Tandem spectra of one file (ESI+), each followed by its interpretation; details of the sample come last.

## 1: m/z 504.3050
(120.9686 9) [C2H2O4P+]
(184.0726 11)
(185.1003 8)
(195.0040 41)
(341.3049 45) [C21H41O3+ (C2H7NNaO4P lost)]
(342.3211 10)
(443.2529 17) [C21H41NaO6P+ (C2H7NO lost)]
(461.2630 100) [C21H43NaO7P+ (C2H5N lost)]
(462.2746 29)
(463.2665 12)
Result: C23H48NO7P, [M+Na]+: LPE 18:0 or an isomer (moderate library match). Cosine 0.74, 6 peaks. Observed at 7.2 min.

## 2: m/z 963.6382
(216.0638 5) [C5H15NO6P+]
(341.3034 28) [C21H41O3+]
(342.3049 7)
(343.3062 4)
(421.2698 5)
(464.3110 14) [C23H47NO6P+]
(465.3152 6)
(482.3226 100) [C23H49NO7P+]
(483.3291 25)
(504.2988 4)
Result: Ion formula C46H97N2O14P2+; adduct and structure open. Observed at 7.2 min.

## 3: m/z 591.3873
(151.0755 100) [C9H11O2+]
(152.0801 17)
(175.0754 33) [C11H11O2+]
(177.0916 9) [C11H13O2+]
(191.1059 23) [C12H15O2+]
(192.1114 8)
(205.1202 7)
(217.0853 17) [C13H13O3+]
(219.1358 4)
(293.0955 5)
Result: Ion formula C34H55O8+; adduct and structure open. Observed at 7.3 min.

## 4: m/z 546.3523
(104.1065 55) [C5H14NO+]
(105.1076 4)
(146.9826 31) [C2H5NaO4P+]
(184.0751 3)
(341.3041 25) [C21H41O3+]
(342.3102 6)
(443.2519 3)
(487.2774 100) [C23H45NaO7P+ (C3H9N lost)]
(488.2812 29)
(489.2892 6)
Result: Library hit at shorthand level: LPC 18:0 | C26H54NO7P | [M+Na]+. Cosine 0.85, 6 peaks. Observed at 7.4 min.

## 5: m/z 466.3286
(98.9850 4)
(155.0113 13)
(198.0494 3)
(294.3137 100) [C20H40N+ (C3H9O6P lost)]
(295.2645 3)
(295.3177 22)
(312.3257 18) [C20H42NO+ (C3H7O5P lost)]
(313.3281 4)
(392.2940 5) [C20H43NO4P+ (C3H6O2 lost)]
(464.3851 3)
Result: Likely formula C23H48NO6P ([M+H]+, ion C23H49NO6P+). Observed at 7.4 min.
Possible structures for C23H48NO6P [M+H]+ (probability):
  CCCCCCCCC=CCCCCCCCCNCCOP(=O)(O)OCC(O)CO (in silico) 9%
  none of these 91%

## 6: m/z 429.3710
(95.0846 3)
(109.1012 2)
(135.0800 3)
(137.0958 16) [C9H13O+]
(138.0980 2)
(163.0753 3)
(165.0907 100) [C10H13O2+]
(166.0937 12)
(191.1074 2)
(205.1222 5) [C13H17O2+]
Result: Ion formula C29H49O2+; adduct and structure open. Observed at 7.5 min.

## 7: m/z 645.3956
(162.9984 3)
(165.0883 3)
(166.0941 3)
(199.0205 16) [C6H8NaO6+]
(469.2651 3)
(469.3648 100) [C29H50NaO3+ (C6H8O6 lost)]
(470.3668 40)
(471.3641 6)
(627.3870 5) [C35H56NaO8+ (H2O lost)]
(645.3983 10) [precursor]
Result: Likely formula C35H58O9 ([M+Na]+, ion C35H58NaO9+). Observed at 7.5 min.

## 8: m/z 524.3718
(104.1075 21) [C5H14NO+]
(124.9984 14)
(184.0737 100) [C5H15NO4P+]
(185.0724 11)
(239.0750 6)
(298.2718 6)
(338.1855 6)
(341.3050 6) [C21H41O3+ (C5H14NO4P lost)]
(405.2783 8)
(440.2856 6)
Result: Lipid: LPC 18:0 (C26H54NO7P, [M+H]+). Observed at 7.8 min.

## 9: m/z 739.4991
(86.0973 40) [C5H12N+]
(116.0711 36) [C5H10NO2+]
(120.0808 35) [C8H10N+]
(233.1658 19) [C14H21N2O+]
(261.1591 18) [C15H21N2O2+]
(263.1371 100)
(264.1411 11)
(364.2852 20) [C22H38NO3+]
(459.3567 55) [C28H47N2O3+]
(460.3596 16)
Result: Likely formula C42H66N4O7 ([M+H]+, ion C42H67N4O7+). Class: Carboxylic acids and derivatives. Observed at 8.0 min.

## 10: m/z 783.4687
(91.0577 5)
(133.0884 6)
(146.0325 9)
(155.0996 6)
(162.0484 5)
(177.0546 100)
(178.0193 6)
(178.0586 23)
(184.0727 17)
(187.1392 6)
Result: No confident match or formula. Observed at 9.5 min.

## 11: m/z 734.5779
(264.2664 33)
(265.2510 12) [C18H33O+]
(272.2633 14)
(282.2750 62)
(300.2927 23)
(536.4964 31) [C38H64O+•]
(554.5128 100) [C34H68NO4+ (C6H12O6 lost)]
(555.5194 54)
(572.5259 62) [C34H70NO5+ (C6H10O5 lost)]
(573.5154 18)
Result: Likely formula C40H79NO10 ([M+H]+, ion C40H80NO10+). Observed at 9.8 min.

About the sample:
Organism: Mus musculus
Instrument: maXis
Run details: treatment: gavage of Taurocholic acid; health: healthy; extract: methanol-water (7:3); method: C18 reverse phase, ESI positive, maXis Impact HD; background: antibiotic treated (ampicillin, vancomycin, neomycin, metronidazole); material: feces
Project: Antibiotic Mice All Tissue
Repository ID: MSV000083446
